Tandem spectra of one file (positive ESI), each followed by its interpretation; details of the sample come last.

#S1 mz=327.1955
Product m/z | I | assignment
55.0550 | 66 | C4H7+
64.9086 | 53 | 
67.0553 | 64 | C5H7+
69.0706 | 73 | C5H9+
77.0059 | 108 | 
81.0705 | 94 | C6H9+
95.0165 | 381 | 
95.0860 | 108 | C7H11+
119.0858 | 118 | C9H11+
123.1172 | 64 | C9H15+
133.1015 | 117 | C10H13+
143.0856 | 160 | C11H11+
161.0958 | 383 | C11H13O+
171.0819 | 73 | 
193.1021 | 59 | C15H13+
193.1225 | 203 | C12H17O2+
202.0836 | 57 | 
209.0963 | 143 | C15H13O+
229.1233 | 66 | C15H17O2+ (C6H10O lost)
251.1184 | 63 | 
273.1891 | 64 | 
281.1904 | 100 | C20H25O+ (CH2O2 lost)
285.1481 | 64 | C18H21O3+ (C3H6 lost)
291.1743 | 710 | C21H23O+ (2 H2O lost)
299.2012 | 375 | C20H27O2+ (CO lost)
309.1864 | 202 | C21H25O2+ (H2O lost)
309.2581 | 81 | 
327.1956 | 999 | precursor
Interpretation: Composition C21H27O3+; not identified further. Estimated probability 1.00. Retention 5.3 min.
Ranked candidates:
11-Nor-9-carboxy-.DELTA.9-THC, CCCCCc1cc(O)c2c(c1)OC(C)(C)C1CCC(C(=O)O)=CC21 as [M+H-H2O]+ 0.16
C#CC1(O)CCC2C3CC(=O)C4=CC(=O)CCC4C3CCC21CC as [M+H]+ 0.05
other 0.79

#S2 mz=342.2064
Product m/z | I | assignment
67.0554 | 25 | 
69.0706 | 125 | C5H9+
79.0549 | 39 | C6H7+
84.0812 | 130 | C5H10N+ tetrahydropyridinium (piperidine type)
86.0970 | 826 | C5H12N+ from *N1CCCCC1
98.0360 | 25 | 
98.0968 | 77 | C6H12N+
109.0644 | 26 | 
112.0762 | 263 | C6H10NO+ from *C(=O)N1CCCCC1
131.0492 | 109 | C9H7O+
135.0442 | 917 | C8H7O2+
159.0454 | 26 | 
161.0600 | 186 | C10H9O2+ from *CC=Cc1ccc2c(c1)OCO2
171.1174 | 44 | C13H15+
173.0598 | 28 | C11H9O2+
175.0750 | 29 | C11H11O2+ from *CCC=Cc1ccc2c(c1)OCO2
187.0759 | 38 | C12H11O2+
193.8528 | 30 | 
199.0956 | 25 | 
199.1120 | 124 | C14H15O+
220.1707 | 78 | C14H22NO+ from *C=CCCCCC=CC(=O)N1CCCCC1
229.1225 | 514 | C15H17O2+ from *C=CCCCCC=Cc1ccc2c(c1)OCO2
257.1171 | 44 | C16H17O3+ from *C(=O)C=CCCCCC=Cc1ccc2c(c1)OCO2
275.0543 | 28 | 
314.7340 | 29 | 
342.2068 | 999 | precursor
Interpretation: [M+H]+ of Pipernonaline (C21H27NO3); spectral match. O=C(C=CCCCCC=Cc1ccc2c(c1)OCO2)N1CCCCC1. Compound class: Organoheterocyclic compounds > Benzodioxoles. Retention 5.4 min.

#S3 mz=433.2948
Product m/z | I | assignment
81.0705 | 62 | C6H9+
93.0701 | 70 | C7H9+
95.0860 | 62 | C7H11+
107.0862 | 81 | C8H11+
109.1015 | 74 | C8H13+
119.0859 | 78 | C9H11+
121.1014 | 71 | C9H13+
133.1012 | 82 | C10H13+
145.1012 | 515 | C11H13+
147.1166 | 130 | C11H15+
149.1325 | 244 | C11H17+
159.1169 | 91 | C12H15+
161.1326 | 105 | C12H17+
163.1481 | 59 | C12H19+
199.1483 | 112 | C15H19+
201.1644 | 76 | C15H21+
213.1636 | 109 | C16H21+
215.1795 | 79 | C16H23+
227.1801 | 71 | C17H23+
245.1531 | 111 | C16H21O2+
255.1744 | 66 | C18H23O+
255.2107 | 108 | 
273.2211 | 118 | 
309.2577 | 999 | C23H33+
319.2425 | 84 | C24H31+
337.2524 | 241 | C24H33O+ (C2H8O4 lost)
355.2631 | 627 | C24H35O2+ (C2H6O3 lost)
415.2842 | 86 | C26H39O4+ (H2O lost)
Interpretation: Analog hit: 12-Ketolithocholic acid | CC(CCC(=O)O)C1CCC2C3CCC4CC(O)CCC4(C)C3CC(=O)C12C | [M+H]+ | delta +42.0106 | +C2H2O. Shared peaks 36, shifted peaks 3. So [M+H]+ of C26H40O5. Retention 5.4 min.

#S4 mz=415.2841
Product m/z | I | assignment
81.0705 | 176 | C6H9+
93.0703 | 133 | C7H9+
95.0861 | 192 | C7H11+
107.0859 | 200 | C8H11+
109.1017 | 176 | C8H13+
119.0858 | 168 | C9H11+
121.1015 | 180 | C9H13+
133.1015 | 165 | C10H13+
135.1171 | 113 | C10H15+
145.1012 | 999 | C11H13+
147.1166 | 229 | C11H15+
149.1326 | 352 | C11H17+
159.1171 | 241 | C12H15+
161.1327 | 219 | C12H17+
171.1171 | 118 | C13H15+
185.1325 | 145 | C14H17+
199.1482 | 274 | C15H19+
201.1638 | 175 | C15H21+
209.1325 | 107 | C16H17+
213.1637 | 164 | C16H21+
227.1795 | 132 | C17H23+
245.1531 | 125 | 
255.1747 | 207 | C18H23O+
309.2578 | 989 | C23H33+
319.2416 | 275 | C24H31+ (C2H8O4 lost)
337.2525 | 511 | C24H33O+ (C2H6O3 lost)
355.2632 | 672 | C24H35O2+ (C2H4O2 lost)
397.3111 | 192 | 
Interpretation: Best ion formula, uncertain: C26H39O4+. Class: Steroids and steroid derivatives. Estimated probability 0.70. Retention 5.4 min.

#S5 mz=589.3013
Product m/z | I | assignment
107.0859 | 33 | 
124.0759 | 59 | C7H10NO+
137.0463 | 29 | 
180.1017 | 583 | C10H14NO2+
263.9332 | 27 | 
271.1433 | 58 | 
299.1391 | 999 | C17H19N2O3+
301.1538 | 191 | 
303.1706 | 280 | C17H23N2O3+
324.0717 | 36 | 
343.3869 | 30 | 
373.7316 | 31 | 
411.0319 | 30 | 
Interpretation: Likely formula C33H40N4O6 ([M+H]+, ion C33H41N4O6+). Class: Tetrapyrroles and derivatives. Estimated probability 0.97. Retention 5.5 min.

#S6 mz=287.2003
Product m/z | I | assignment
55.0550 | 27 | 
69.0706 | 61 | C5H9+
83.0860 | 66 | C6H11+
95.0860 | 28 | 
97.1015 | 58 | C7H13+
149.0598 | 212 | C9H9O2+
157.0646 | 29 | 
161.0605 | 27 | 
163.0754 | 167 | C10H11O2+
165.0909 | 77 | C10H13O2+
175.0756 | 98 | C11H11O2+
179.1069 | 40 | 
185.0962 | 27 | 
189.0913 | 63 | C12H13O2+ (C7H14 lost)
191.1067 | 999 | C12H15O2+ (C7H12 lost)
203.1070 | 83 | C13H15O2+ (C6H12 lost)
205.1224 | 691 | C13H17O2+ (C6H10 lost)
217.1223 | 505 | C14H17O2+ (C5H10 lost)
227.1422 | 23 | 
231.1380 | 123 | C15H19O2+ (C4H8 lost)
245.1535 | 297 | C16H21O2+ (C3H6 lost)
245.1771 | 24 | 
269.1902 | 40 | C19H25O+ (H2O lost)
287.2007 | 387 | precursor
Interpretation: Composition C19H27O2+; not identified further. Class: Prenol lipids. Estimated probability 0.99. Retention 5.4 min.

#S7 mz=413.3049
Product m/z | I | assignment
67.0552 | 30 | 
81.0705 | 53 | C6H9+
85.0655 | 63 | C5H9O+
93.0708 | 36 | 
95.0865 | 63 | C7H11+
107.0864 | 86 | C8H11+
109.1017 | 110 | C8H13+
113.0604 | 49 | C6H9O2+
119.0863 | 49 | C9H11+
121.1014 | 170 | C9H13+
133.1019 | 94 | C10H13+
135.1174 | 55 | C10H15+
145.1018 | 96 | C11H13+
147.1171 | 170 | C11H15+
157.1012 | 237 | C12H13+
159.1165 | 140 | C12H15+
161.1333 | 31 | 
171.1177 | 71 | C13H15+
173.1331 | 42 | C13H17+
175.1126 | 63 | C12H15O+
185.1333 | 32 | 
197.1331 | 76 | C15H17+
211.1483 | 41 | C16H19+
225.1647 | 37 | 
253.1951 | 705 | C19H25+
271.2056 | 999 | C19H27O+
355.2649 | 66 | C24H35O2+ (C3H6O lost)
395.2942 | 57 | C27H39O2+ (H2O lost)
Interpretation: Composition C27H41O3+; not identified further. Class: Steroids and steroid derivatives. Estimated probability 0.99. Retention 5.5 min.

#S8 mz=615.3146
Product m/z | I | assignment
92.9871 | 46 | 
102.0038 | 49 | 
148.0733 | 251 | C7H11NNaO+
202.0838 | 999 | C10H13NNaO2+
300.8680 | 54 | 
311.1380 | 93 | C16H20N2NaO3+
315.1685 | 825 | C16H24N2NaO3+
327.1689 | 330 | C17H24N2NaO3+
Interpretation: Likely formula C33H44N4O6 ([M+Na]+, ion C33H44N4NaO6+). Class: Tetrapyrroles and derivatives. Estimated probability 0.96. Retention 5.4 min.
Ranked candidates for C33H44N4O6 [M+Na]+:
C=CC1=C(C)C(Cc2[nH]c(CC3=C(CCC(=O)O)C(C)C(=CC4NC(=O)C(C)C4CC)N3)c(CCC(=O)O)c2C)NC1=O 0.14
other 0.86

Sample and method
Organism or sample type: Homo sapiens
Mass spectrometer: Q Exactive
Time: visit T1
Material: feces
Clinical group: rheumatoid arthritis
Treatment: anti-inflammatory diet
Extract: methanol-water (1:1)
Method: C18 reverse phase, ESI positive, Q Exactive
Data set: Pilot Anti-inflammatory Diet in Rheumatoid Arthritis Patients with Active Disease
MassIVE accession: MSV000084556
